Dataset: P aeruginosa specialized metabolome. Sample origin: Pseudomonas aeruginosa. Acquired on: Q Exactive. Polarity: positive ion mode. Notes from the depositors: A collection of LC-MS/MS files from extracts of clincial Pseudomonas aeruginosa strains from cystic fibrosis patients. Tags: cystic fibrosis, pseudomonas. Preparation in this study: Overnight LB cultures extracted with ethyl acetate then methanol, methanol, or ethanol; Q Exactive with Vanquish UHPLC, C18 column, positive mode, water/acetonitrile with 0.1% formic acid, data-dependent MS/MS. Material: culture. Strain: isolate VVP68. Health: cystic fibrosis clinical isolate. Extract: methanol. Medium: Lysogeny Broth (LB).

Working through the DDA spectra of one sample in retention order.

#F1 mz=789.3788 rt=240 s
DOMINANT, >70% | 70.065 [C4H8N+],120.081 [C8H10N+],789.377 [precursor]
MAJOR, 30-70% | 212.103 [C9H14N3O3+]
MINOR, 10-30% | 86.096 [C5H12N+],167.082 [C8H11N2O2+],184.108 [C8H14N3O2+],196.061 [C9H10NO4+],327.166
TRACE, <10% | 87.055,116.071 [C5H10NO2+],125.071 [C6H9N2O+],139.087,162.091,166.086,171.077 [C7H11N2O3+],195.076 [C9H11N2O3+],201.123 [C9H17N2O3+],207.113 [C11H15N2O2+],213.087 [C9H13N2O4+],217.097 [C12H13N2O2+],217.134 [C13H17N2O+],230.113 [C9H16N3O4+],235.108,264.136,310.139,332.124 [C16H18N3O5+],350.134 [C16H20N3O6+]
Result: Ion formula C36H53N8O12+; adduct and structure open. Likely class: Polypeptides. (p = 0.98)

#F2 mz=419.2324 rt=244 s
DOMINANT, >70% | 172.116 [C9H18NS+],217.137 [C10H21N2OS+],419.231 [precursor]
MAJOR, 30-70% | 86.096 [C5H12N+],104.053 [C4H10NS+],245.132 [C11H21N2O2S+]
MINOR, 10-30% | 56.050 [C3H6N+],61.011 [C2H5S+],70.065 [C4H8N+],71.086 [C5H11+],72.081 [C4H10N+],127.087 [C6H11N2O+],129.102 [C6H13N2O+],155.082 [C7H11N2O2+],175.108 [C7H15N2O3+]
TRACE, <10% | 69.070 [C5H9+],98.096 [C6H12N+],116.071 [C5H10NO2+],118.086 [C5H12NO2+],120.081 [C8H10N+],124.112 [C8H14N+],128.090,143.118 [C7H15N2O+],156.085,169.134 [C9H17N2O+],302.152,304.161,401.222 [C18H33N4O4S+]
Result: C18H35N4O5S+; most likely C18H34N4O5S as [M+H]+. No structure assigned. Likely class: Polypeptides. (p = 0.98).
Candidates for C18H34N4O5S [M+H]+, with the chance of each: CSCCC(N)C(=O)NC(CC(C)C)C(=O)NCC(=O)NC(C(=O)O)C(C)C (in silico) 7% | CCC(C)C(NC(=O)C(N)CCSC)C(=O)NCC(=O)NC(C(=O)O)C(C)C (in silico) 5% | something else 88%

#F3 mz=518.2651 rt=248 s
DOMINANT, >70% | 70.065 [C4H8N+]
MAJOR, 30-70% | 104.053 [C4H10NS+],229.155 [C11H21N2O3+]
MINOR, 10-30% | 56.050 [C3H6N+],110.071 [C5H8N3+],195.088 [C8H11N4O2+]
TRACE, <10% | 61.011 [C2H5S+],72.081 [C4H10N+],74.060,84.045,84.081,86.096 [C5H12N+],102.055 [C4H8NO2+],113.071,116.071,120.081,122.071 [C6H8N3+],131.082,141.066,150.067,167.093 [C7H11N4O+],178.061 [C8H8N3O2+],183.149,290.160,308.172,360.194,371.145,500.251
Result: C22H40N5O7S+; most likely C22H39N5O7S as [M+H]+. No structure assigned. (p = 0.94)

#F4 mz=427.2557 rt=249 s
DOMINANT, >70% | 70.065 [C4H8N+],215.139 [C10H19N2O3+]
MINOR, 10-30% | 72.081 [C4H10N+],86.096 [C5H12N+]
TRACE, <10% | 55.055,169.134,185.165 [C10H21N2O+],213.160,229.155,312.228
Result: C20H35N4O6+; most likely C20H34N4O6 as [M+H]+. No structure assigned. Likely class: Polypeptides. (p = 0.99)

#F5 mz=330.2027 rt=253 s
DOMINANT, >70% | 70.065 [C4H8N+],128.107 [C7H14NO+]
MAJOR, 30-70% | 72.081 [C4H10N+],86.096 [C5H12N+],195.113 [C10H15N2O2+],213.124 [C10H17N2O3+],330.202 [precursor]
MINOR, 10-30% | 69.070 [C5H9+],72.044 [C3H6NO+],100.112 [C6H14N+],118.086 [C5H12NO2+],139.123 [C8H15N2+],185.128 [C9H17N2O2+],217.117
TRACE, <10% | 58.029,60.045 [C2H6NO+],71.069,84.045 [C4H6NO+],116.070 [C5H10NO2+],120.081 [C8H10N+],148.060 [C5H10NO4+],157.134 [C8H17N2O+],167.118 [C9H15N2O+],171.113 [C8H15N2O2+],175.108 [C7H15N2O3+],245.113 [C10H17N2O5+],284.197 [C14H26N3O3+],312.193 [C15H26N3O4+]
Result: C15H28N3O5+; most likely C15H27N3O5 as [M+H]+. No structure assigned. Likely class: Carboxylic acids and derivatives. (p = 0.85)

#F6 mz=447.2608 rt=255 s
DOMINANT, >70% | 70.065 [C4H8N+]
MAJOR, 30-70% | 447.261 [precursor]
MINOR, 10-30% | 86.096 [C5H12N+],120.081 [C8H10N+],183.149 [C10H19N2O+]
TRACE, <10% | 69.070,71.069,72.081,74.060,84.045,84.081,98.060,101.071,110.071,116.071 [C5H10NO2+],126.055,187.144,203.140,211.144 [C11H19N2O2+],215.139,217.134 [C13H17N2O+],233.149,244.131,245.128 [C14H17N2O2+],263.140 [C14H19N2O3+],300.192,358.213,429.273
Result: C23H35N4O5+; most likely C23H34N4O5 as [M+H]+. No structure assigned. Likely class: Polypeptides. (p = 0.98).
Candidates for C23H34N4O5 [M+H]+, with the chance of each: CC(C)CC(NC(=O)C1CCCN1C(=O)C(N)Cc1ccccc1)C(=O)NC(C)C(=O)O (in silico) 15% | CCC(C)C(NC(=O)C1CCCN1C(=O)C(N)Cc1ccccc1)C(=O)NC(C)C(=O)O (in silico) 5% | something else 80%

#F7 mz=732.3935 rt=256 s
DOMINANT, >70% | 70.065 [C4H8N+],732.392 [precursor]
MAJOR, 30-70% | 84.044 [C4H6NO+],101.071 [C4H9N2O+],120.081 [C8H10N+]
MINOR, 10-30% | 86.096 [C5H12N+],199.108 [C9H15N2O3+],227.103 [C10H15N2O4+],229.119 [C10H17N2O4+],233.165 [C14H21N2O+],344.181 [C15H26N3O6+]
TRACE, <10% | 56.050,72.081 [C4H10N+],83.060 [C4H7N2+],102.055 [C4H8NO2+],118.086 [C5H12NO2+],180.113,181.098 [C9H13N2O2+],183.113 [C9H15N2O2+],208.108 [C10H14N3O2+],209.092,242.151,247.129,261.160,338.134,389.219,454.231,472.239
Result: Ion formula C35H54N7O10+; adduct and structure open. Likely class: Carboxylic acids and derivatives. (p = 0.94)

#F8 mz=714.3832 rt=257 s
DOMINANT, >70% | 70.065 [C4H8N+],714.383 [precursor]
MAJOR, 30-70% | 155.082 [C7H11N2O2+]
MINOR, 10-30% | 86.097 [C5H12N+],127.087 [C6H11N2O+],183.149 [C10H19N2O+]
TRACE, <10% | 72.081,84.044,84.081,110.071,120.081 [C8H10N+],175.212,211.144 [C11H19N2O2+],217.134 [C13H17N2O+],229.155,240.171 [C12H22N3O2+],245.129,252.133 [C12H18N3O3+],268.166 [C13H22N3O3+],316.187,337.224 [C17H29N4O3+],365.217,373.206,470.264,583.307
Result: Ion formula C35H52N7O9+; adduct and structure open. Another ion of the same compound would help confirm this. (p = 0.90)

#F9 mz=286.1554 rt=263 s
DOMINANT, >70% | 120.081 [C8H10N+],245.128 [C14H17N2O2+]
MAJOR, 30-70% | 70.065 [C4H8N+],98.060 [C5H8NO+]
TRACE, <10% | 103.054,130.065,154.074,169.076,172.113,217.134,222.103,268.108
Result: Best ion formula, uncertain: C16H20N3O2+. (p = 0.79)

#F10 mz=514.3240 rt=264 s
DOMINANT, >70% | 70.065 [C4H8N+],215.139 [C10H19N2O3+]
MAJOR, 30-70% | 86.096 [C5H12N+],514.328 [precursor]
MINOR, 10-30% | 72.081 [C4H10N+],159.113 [C7H15N2O2+]
TRACE, <10% | 84.081,87.055,116.071 [C5H10NO2+],155.081,169.134,187.108 [C8H15N2O3+],191.245,215.160,229.155 [C11H21N2O3+],283.023,328.222,392.408
Result: Ion formula C24H44N5O7+; adduct and structure open. Likely class: Polypeptides. (p = 0.99)

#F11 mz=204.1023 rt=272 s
DOMINANT, >70% | 204.102 [precursor]
MINOR, 10-30% | 159.068 [C10H9NO+•],162.055 [C9H8NO2+]
TRACE, <10% | 94.065 [C6H8N+],116.050 [C8H6N+],120.044 [C7H6NO+],139.982,144.044 [C9H6NO+],172.076 [C11H10NO+],175.063
Result: C12H14NO2+; most likely C12H13NO2 as [M+H]+. No structure assigned. (p = 0.94)

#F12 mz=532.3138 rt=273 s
DOMINANT, >70% | 70.065 [C4H8N+]
MAJOR, 30-70% | 532.314 [precursor]
MINOR, 10-30% | 72.081 [C4H10N+],86.096 [C5H12N+],127.087 [C6H11N2O+],155.081 [C7H11N2O2+],169.134 [C9H17N2O+]
TRACE, <10% | 71.069,84.045,91.949,116.071,120.081,140.144,143.118,171.113,173.179,183.149,197.129,215.139,226.156 [C11H20N3O2+],229.155,244.132,254.150,265.153,337.785,339.239,362.208,367.232
Result: C27H42N5O6+; most likely C27H41N5O6 as [M+H]+. No structure assigned. (p = 0.99)

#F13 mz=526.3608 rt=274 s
DOMINANT, >70% | 70.065 [C4H8N+]
MAJOR, 30-70% | 72.081 [C4H10N+],215.139 [C10H19N2O3+],526.360 [precursor]
MINOR, 10-30% | 86.096 [C5H12N+],171.149 [C9H19N2O+]
TRACE, <10% | 55.034,61.064,71.063,71.069,73.977,84.045,116.071 [C5H10NO2+],128.989,130.051,137.939,153.862,183.149,195.940,199.144 [C10H19N2O2+],229.155 [C11H21N2O3+],305.113,312.227,328.222 [C16H30N3O4+],386.824,442.939,488.998
Result: C26H48N5O6+; most likely C26H47N5O6 as [M+H]+. No structure assigned. Likely class: Polypeptides. (p = 0.99)

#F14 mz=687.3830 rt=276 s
DOMINANT, >70% | 70.065 [C4H8N+],687.384 [precursor]
MAJOR, 30-70% | 183.149 [C10H19N2O+],221.103 [C10H13N4O2+],249.098 [C11H13N4O3+]
MINOR, 10-30% | 86.096 [C5H12N+],110.071 [C5H8N3+],116.071 [C5H10NO2+],176.082 [C9H10N3O+],211.144 [C11H19N2O2+],362.182
TRACE, <10% | 74.060,84.044,107.060,120.081,166.061 [C7H8N3O2+],167.082,204.077,229.155 [C11H21N2O3+],245.114,261.135,326.208,334.188,376.197,440.250 [C20H34N5O6+],489.236,572.320,669.323
Result: C33H51N8O8+; most likely C33H50N8O8 as [M+H]+. No structure assigned. Likely class: Polypeptides. (p = 0.97)

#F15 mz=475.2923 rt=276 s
DOMINANT, >70% | 70.065 [C4H8N+],475.291 [precursor]
MAJOR, 30-70% | 86.096 [C5H12N+],120.081 [C8H10N+]
MINOR, 10-30% | 72.081 [C4H10N+],116.071 [C5H10NO2+],183.149 [C10H19N2O+],219.149 [C13H19N2O+],229.155 [C11H21N2O3+],360.228 [C20H30N3O3+]
TRACE, <10% | 69.070,98.060,166.086,169.133 [C9H17N2O+],197.128,211.145 [C11H19N2O2+],217.134 [C13H17N2O+],231.170,245.128,247.144 [C14H19N2O2+],263.138 [C14H19N2O3+],328.224,358.214
Result: C25H39N4O5+; most likely C25H38N4O5 as [M+H]+. No structure assigned. Likely class: Polypeptides. (p = 0.97).
Candidates for C25H38N4O5 [M+H]+, with the chance of each: CCC(C)C(NC(=O)C1CCCN1C(=O)C(Cc1ccccc1)NC(=O)C(N)C(C)C)C(=O)O (in silico) 13% | CC(C)CC(NC(=O)C1CCCN1C(=O)C(Cc1ccccc1)NC(=O)C(N)C(C)C)C(=O)O (in silico) 5% | something else 82%

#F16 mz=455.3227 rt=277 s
DOMINANT, >70% | 70.065 [C4H8N+],229.155 [C11H21N2O3+]
MAJOR, 30-70% | 86.096 [C5H12N+]
MINOR, 10-30% | 455.323 [precursor]
TRACE, <10% | 69.070,116.071,120.081,132.102,183.149 [C10H19N2O+],199.181 [C11H23N2O+],211.144,227.175
Result: Ion formula C23H43N4O5+; adduct and structure open. Likely class: Polypeptides. (p = 1.00)

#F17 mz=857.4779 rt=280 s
DOMINANT, >70% | 70.065 [C4H8N+],857.477 [precursor]
MINOR, 10-30% | 72.081 [C4H10N+],199.108 [C9H15N2O3+],217.133 [C13H17N2O+],227.103 [C10H15N2O4+],344.182
TRACE, <10% | 55.055,84.044,86.097,101.071,110.071,118.087,120.081 [C8H10N+],132.932,141.102,169.098 [C8H13N2O2+],169.134,171.149 [C9H19N2O+],174.128,183.114,199.145,229.118 [C10H17N2O4+],245.128 [C14H17N2O2+],252.171,326.172,588.304,676.164
Result: Ion formula C42H65N8O11+; adduct and structure open. Likely class: Carboxylic acids and derivatives. (p = 0.93)

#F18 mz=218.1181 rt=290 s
DOMINANT, >70% | 218.118 [precursor]
MINOR, 10-30% | 159.068 [C10H9NO+•],162.055 [C9H8NO2+]
TRACE, <10% | 55.935,57.070 [C4H9+],60.075,74.001,116.050 [C8H6N+],120.044,128.951,130.065,146.961,158.060 [C10H8NO+],175.063 [C10H9NO2+•],176.071 [C10H10NO2+],176.972,186.091 [C12H12NO+],194.983,200.108
Result: C13H16NO2+; most likely C13H15NO2 as [M+H]+. No structure assigned. Likely class: Quinolines and derivatives. (p = 0.94).
Candidates for C13H15NO2 [M+H]+, with the chance of each: 2-butyl-1-hydroxyquinolin-4-one, CCCCc1cc(=O)c2ccccc2n1O 10% | CC(C)Cc1cc(=O)c2ccccc2n1O (in silico) 7% | something else 83%

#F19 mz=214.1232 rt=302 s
DOMINANT, >70% | 214.123 [precursor]
MINOR, 10-30% | 184.076 [C12H10NO+],185.083 [C12H11NO+•]
TRACE, <10% | 86.019,159.068 [C10H9NO+•],168.081 [C12H10N+],172.076 [C11H10NO+],186.091 [C12H12NO+]
Result: Formula only (level 4): C14H15NO, [M+H]+.

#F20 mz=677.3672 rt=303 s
DOMINANT, >70% | 70.065 [C4H8N+]
MAJOR, 30-70% | 677.366 [precursor]
MINOR, 10-30% | 120.081 [C8H10N+],229.154 [C11H21N2O3+]
TRACE, <10% | 72.081,86.096 [C5H12N+],115.087,127.086 [C6H11N2O+],132.080,155.082 [C7H11N2O2+],183.150 [C10H19N2O+],211.144,217.134 [C13H17N2O+],229.174,245.129,274.154,298.884,302.150,449.220
Result: Ion formula C36H49N6O7+; adduct and structure open. (p = 0.98)

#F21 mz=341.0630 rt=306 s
DOMINANT, >70% | 341.062 [precursor]
MAJOR, 30-70% | 128.053 [C6H10NS+],146.027 [C5H8NO2S+],172.043 [C7H10NO2S+]
MINOR, 10-30% | 70.065 [C4H8N+],70.995 [C3H3S+],206.027 [C10H8NO2S+]
TRACE, <10% | 52.002,73.011 [C3H5S+],82.065 [C5H8N+],90.037 [C3H8NS+],94.065 [C6H8N+],95.073,97.011 [C5H5S+],99.026 [C5H7S+],100.022 [C4H6NS+],109.076 [C6H9N2+],129.985,136.039 [C7H6NO2+],144.048 [C6H10NOS+],153.001 [C7H5O2S+],196.042 [C9H10NO2S+],240.060,314.148
Result: C14H17N2O4S2+; most likely C14H16N2O4S2 as [M+H]+. No structure assigned. Likely class: Carboxylic acids and derivatives. (p = 0.98)

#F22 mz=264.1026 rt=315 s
DOMINANT, >70% | 264.102 [precursor]
MAJOR, 30-70% | 246.092 [C17H12NO+]
MINOR, 10-30% | 230.096
TRACE, <10% | 77.061,89.070,91.054 [C7H7+],94.857,105.034,170.061 [C11H8NO+],186.056,246.068,247.100
Result: Ion formula C17H14NO2+; adduct and structure open. (p = 1.00)
